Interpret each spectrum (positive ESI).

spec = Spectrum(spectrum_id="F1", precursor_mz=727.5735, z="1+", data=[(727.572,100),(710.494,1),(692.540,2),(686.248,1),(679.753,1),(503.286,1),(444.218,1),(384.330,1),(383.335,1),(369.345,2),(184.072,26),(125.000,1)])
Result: sphingomyelin; SM 36:3;O2; C41H79N2O6P; [M+H]+. Elutes at 5.5 min.
Annotated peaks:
  m/z 727.572 precursor
  m/z 692.540 C41H75NO5P+ (loss of H2O + NH3)

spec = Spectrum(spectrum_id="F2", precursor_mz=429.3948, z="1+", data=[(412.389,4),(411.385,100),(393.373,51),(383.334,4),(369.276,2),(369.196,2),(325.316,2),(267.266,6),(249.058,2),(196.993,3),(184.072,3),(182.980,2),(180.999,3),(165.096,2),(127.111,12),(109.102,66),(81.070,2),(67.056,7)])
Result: C26H53O4+; most likely C26H52O4 as [M+H]+. No structure assigned. Likely class: Fatty Acyls. Confidence 0.99. Elutes at 4.6 min.
Annotated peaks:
  m/z 411.385 C26H51O3+ (loss of H2O)
  m/z 393.373 C26H49O2+ (loss of 2 H2O)
  m/z 127.111 C8H15O+
  m/z 109.102 C8H13+

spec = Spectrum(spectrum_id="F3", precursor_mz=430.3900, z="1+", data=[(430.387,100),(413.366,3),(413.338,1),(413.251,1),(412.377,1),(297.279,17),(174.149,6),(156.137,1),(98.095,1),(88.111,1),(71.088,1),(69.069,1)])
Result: Composition C25H52NO4+; not identified further. Confidence 0.97. Elutes at 4.1 min.
Annotated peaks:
  m/z 430.387 precursor
  m/z 412.377 C25H50NO3+ (loss of H2O)
  m/z 297.279 C19H37O2+
  m/z 174.149 C9H20NO2+

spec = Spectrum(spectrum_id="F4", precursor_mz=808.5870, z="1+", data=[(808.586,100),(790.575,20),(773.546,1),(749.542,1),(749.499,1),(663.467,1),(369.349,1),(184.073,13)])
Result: [M+H]+ of PC 38:5, C46H82NO8P (rule-based lipid annotation). Elutes at 5.3 min.
Annotated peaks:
  m/z 808.586 precursor
  m/z 790.575 C46H81NO7P+ (loss of H2O)
  m/z 184.073 C5H15NO4P+

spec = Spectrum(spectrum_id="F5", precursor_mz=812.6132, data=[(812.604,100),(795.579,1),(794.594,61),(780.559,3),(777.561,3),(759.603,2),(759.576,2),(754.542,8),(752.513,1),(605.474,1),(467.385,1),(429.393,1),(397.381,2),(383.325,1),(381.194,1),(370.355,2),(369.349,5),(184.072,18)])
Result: Unknown. Elutes at 5.5 min.

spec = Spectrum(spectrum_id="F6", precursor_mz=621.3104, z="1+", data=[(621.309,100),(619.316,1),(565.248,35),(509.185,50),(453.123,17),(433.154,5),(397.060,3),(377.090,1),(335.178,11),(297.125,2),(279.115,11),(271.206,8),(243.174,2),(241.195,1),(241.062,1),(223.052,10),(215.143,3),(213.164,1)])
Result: C33H51O7P2+; most likely C33H50O7P2 as [M+H]+. No structure assigned. Confidence 0.95. Elutes at 4.8 min.
Chance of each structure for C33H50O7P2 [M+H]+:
  CC(C)(C)c1ccc(OP2OCC3(CO2)COP(=O)(Oc2ccc(C(C)(C)C)cc2C(C)(C)C)OC3)c(C(C)(C)C)c1, p=0.30
  CC(C)(C)c1ccc(OP2(=O)OCC3(CO2)COP(=O)(c2ccc(C(C)(C)C)cc2C(C)(C)C)OC3)c(C(C)(C)C)c1 (in silico), p=0.04
  not listed, p=0.66
Annotated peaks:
  m/z 621.309 precursor
  m/z 565.248 C29H43O7P2+ (loss of C4H8)
  m/z 509.185 C25H35O7P2+
  m/z 453.123 C21H27O7P2+
  m/z 433.154 C19H31O7P2+
  m/z 397.060 C17H19O7P2+
  m/z 279.115 C15H20O3P+
  m/z 271.206 C19H27O+
  m/z 223.052 C11H12O3P+
  m/z 215.143 C15H19O+

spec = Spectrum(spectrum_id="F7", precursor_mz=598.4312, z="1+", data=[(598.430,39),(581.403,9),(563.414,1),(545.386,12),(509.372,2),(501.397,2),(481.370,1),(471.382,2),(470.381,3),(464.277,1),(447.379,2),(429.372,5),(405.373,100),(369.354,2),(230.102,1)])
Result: C33H60NO8+; most likely C33H56O8 as [M+NH4]+. No structure assigned. Confidence 0.95. Elutes at 3.9 min.
Chance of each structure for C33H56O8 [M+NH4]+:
  CCCCCCCCCCCCCCCCCCCCCc1cc(O)cc(OC2OC(C(=O)O)C(O)C(O)C2O)c1 (in silico), p=0.21
  not listed, p=0.79
Annotated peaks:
  m/z 598.430 precursor
  m/z 581.403 C33H57O8+ (loss of NH3)
  m/z 545.386 C33H53O6+ (loss of 2 H2O + NH3)
  m/z 429.372 C29H49O2+
  m/z 405.373 C27H49O2+

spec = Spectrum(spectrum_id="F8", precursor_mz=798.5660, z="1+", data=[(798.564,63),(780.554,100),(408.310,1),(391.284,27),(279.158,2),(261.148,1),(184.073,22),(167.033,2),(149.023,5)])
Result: C44H81NO9P+; most likely C44H80NO9P as [M+H]+. No structure assigned. Likely class: Glycerophospholipids. Confidence 0.91. Elutes at 4.0 min.
Annotated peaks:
  m/z 798.564 precursor
  m/z 780.554 C44H79NO8P+ (loss of H2O)
  m/z 391.284 C24H39O4+
  m/z 184.073 C5H15NO4P+
  m/z 149.023 C8H5O3+

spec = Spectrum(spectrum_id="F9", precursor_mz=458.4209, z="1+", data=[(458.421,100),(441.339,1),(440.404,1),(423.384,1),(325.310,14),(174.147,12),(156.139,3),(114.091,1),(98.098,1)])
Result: C27H56NO4+; most likely C27H55NO4 as [M+H]+. No structure assigned. Likely class: Fatty Acyls. Confidence 0.94. Elutes at 5.2 min.
Chance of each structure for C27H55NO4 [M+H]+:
  CCCCCCCCCCCCCCCCCC(=O)OC(C)CN(CC(C)O)CC(C)O (in silico), p=0.10
  not listed, p=0.90
Annotated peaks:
  m/z 458.421 precursor
  m/z 423.384 C27H51O3+ (loss of H2O + NH3)
  m/z 325.310 C21H41O2+
  m/z 156.139 C9H18NO+

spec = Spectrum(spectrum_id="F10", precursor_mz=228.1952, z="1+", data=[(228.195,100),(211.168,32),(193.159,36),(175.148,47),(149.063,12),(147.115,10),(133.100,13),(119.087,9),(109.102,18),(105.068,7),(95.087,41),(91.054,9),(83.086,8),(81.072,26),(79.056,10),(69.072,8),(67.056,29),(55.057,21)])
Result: Composition C13H26NO2+; not identified further. Confidence 1.00. Elutes at 3.3 min.
Annotated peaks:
  m/z 228.195 precursor
  m/z 211.168 C13H23O2+ (loss of NH3)
  m/z 193.159 C13H21O+ (loss of H2O + NH3)
  m/z 175.148 C13H19+ (loss of 2 H2O + NH3)
  m/z 109.102 C8H13+
  m/z 95.087 C7H11+
  m/z 91.054 C7H7+
  m/z 83.086 C6H11+

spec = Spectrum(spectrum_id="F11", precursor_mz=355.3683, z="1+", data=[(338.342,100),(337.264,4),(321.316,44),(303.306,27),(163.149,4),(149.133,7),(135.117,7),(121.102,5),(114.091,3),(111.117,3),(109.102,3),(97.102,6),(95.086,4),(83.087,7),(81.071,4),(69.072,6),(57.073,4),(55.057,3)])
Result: Ion formula probably C22H47N2O+. Confidence 0.81. Elutes at 4.5 min.
Annotated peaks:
  m/z 338.342 C22H44NO+ (loss of NH3)
  m/z 163.149 C12H19+
  m/z 149.133 C11H17+
  m/z 135.117 C10H15+
  m/z 121.102 C9H13+
  m/z 97.102 C7H13+
  m/z 95.086 C7H11+
  m/z 83.087 C6H11+

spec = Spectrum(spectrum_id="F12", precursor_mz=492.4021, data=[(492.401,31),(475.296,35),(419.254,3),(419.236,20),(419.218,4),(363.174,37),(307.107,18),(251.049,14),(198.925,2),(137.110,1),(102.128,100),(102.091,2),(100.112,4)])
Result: No confident match or formula. Elutes at 3.9 min.

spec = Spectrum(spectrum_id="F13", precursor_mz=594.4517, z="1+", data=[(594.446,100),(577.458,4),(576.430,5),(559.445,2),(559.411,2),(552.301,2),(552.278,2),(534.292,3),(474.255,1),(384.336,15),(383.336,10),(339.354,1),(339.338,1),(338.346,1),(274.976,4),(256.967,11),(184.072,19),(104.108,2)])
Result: Lipid: LPC 23:0 (C31H64NO7P, [M+H]+). Elutes at 4.5 min.
Annotated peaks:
  m/z 594.446 precursor
  m/z 559.411 C31H60O6P+ (loss of H2O + NH3)
  m/z 184.072 C9H12O4+•

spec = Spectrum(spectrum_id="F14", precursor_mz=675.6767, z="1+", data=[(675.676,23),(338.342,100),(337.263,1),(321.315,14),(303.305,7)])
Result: Composition C44H87N2O2+; not identified further. Confidence 0.98. Elutes at 4.5 min.
Annotated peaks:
  m/z 675.676 precursor
  m/z 338.342 C22H44NO+
  m/z 321.315 C22H41O+
  m/z 303.305 C22H39+

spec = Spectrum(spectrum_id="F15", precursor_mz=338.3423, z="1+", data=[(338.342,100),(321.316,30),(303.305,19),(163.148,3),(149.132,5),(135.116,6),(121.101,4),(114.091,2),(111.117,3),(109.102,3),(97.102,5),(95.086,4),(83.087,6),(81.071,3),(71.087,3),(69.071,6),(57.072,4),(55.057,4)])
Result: Composition C22H44NO+; not identified further. Confidence 1.00. Elutes at 4.5 min.
Annotated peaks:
  m/z 338.342 precursor
  m/z 321.316 C22H41O+ (loss of NH3)
  m/z 303.305 C22H39+ (loss of H2O + NH3)
  m/z 163.148 C12H19+
  m/z 149.132 C11H17+
  m/z 135.116 C10H15+
  m/z 121.101 C9H13+
  m/z 114.091 C6H12NO+
  m/z 111.117 C8H15+
  m/z 109.102 C8H13+
  m/z 97.102 C7H13+
  m/z 95.086 C7H11+
  m/z 81.071 C6H9+

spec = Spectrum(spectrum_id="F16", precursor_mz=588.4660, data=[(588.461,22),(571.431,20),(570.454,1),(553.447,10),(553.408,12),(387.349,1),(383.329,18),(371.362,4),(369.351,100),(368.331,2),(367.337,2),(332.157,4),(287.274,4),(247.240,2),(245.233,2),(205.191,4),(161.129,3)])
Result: Not annotated. Elutes at 4.4 min.

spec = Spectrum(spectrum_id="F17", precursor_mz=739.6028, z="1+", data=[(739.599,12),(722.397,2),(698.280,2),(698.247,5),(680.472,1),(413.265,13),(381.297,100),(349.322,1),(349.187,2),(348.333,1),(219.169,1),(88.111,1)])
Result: Composition C42H84NaO8+; not identified further. Confidence 0.94. Elutes at 3.8 min.
Annotated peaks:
  m/z 739.599 precursor
  m/z 381.297 C21H42NaO4+

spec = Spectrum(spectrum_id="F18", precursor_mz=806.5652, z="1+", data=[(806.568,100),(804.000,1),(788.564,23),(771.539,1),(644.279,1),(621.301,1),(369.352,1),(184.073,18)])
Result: PC 38:6, C46H80NO8P, [M+H]+; phosphatidylcholine by its class-specific fragments. Elutes at 4.7 min.
Annotated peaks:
  m/z 806.568 precursor
  m/z 788.564 C46H79NO7P+ (loss of H2O)
  m/z 369.352 C27H45+
  m/z 184.073 C5H15NO4P+

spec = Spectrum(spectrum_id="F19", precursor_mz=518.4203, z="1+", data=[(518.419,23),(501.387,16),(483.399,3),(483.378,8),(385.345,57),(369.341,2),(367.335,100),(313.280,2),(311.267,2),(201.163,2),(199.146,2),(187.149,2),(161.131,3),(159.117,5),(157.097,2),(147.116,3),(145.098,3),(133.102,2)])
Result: C32H56NO4+; most likely C32H52O4 as [M+NH4]+. No structure assigned. Confidence 0.98. Elutes at 5.3 min.
Annotated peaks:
  m/z 518.419 precursor
  m/z 385.345 C27H45O+
  m/z 367.335 C27H43+
  m/z 159.117 C12H15+

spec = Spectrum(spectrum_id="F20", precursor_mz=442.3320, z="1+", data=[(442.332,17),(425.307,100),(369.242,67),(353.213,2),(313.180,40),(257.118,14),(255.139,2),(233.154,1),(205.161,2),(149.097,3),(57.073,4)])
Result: Composition C28H44NO3+; not identified further. Confidence 0.98. Elutes at 5.1 min.
Annotated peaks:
  m/z 442.332 precursor
  m/z 425.307 C28H41O3+ (loss of NH3)
  m/z 369.242 C24H33O3+ (loss of C4H11N)
  m/z 313.180 C20H25O3+
  m/z 257.118 C16H17O3+

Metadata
Species: Rattus norvegicus
Method: reversed phase LC-QTOF
Genotype: low capacity runner
Feeding state: Fast
Treatment: caloric restriction 40%
Material: plasma
Time: 52 weeks of diet
Study: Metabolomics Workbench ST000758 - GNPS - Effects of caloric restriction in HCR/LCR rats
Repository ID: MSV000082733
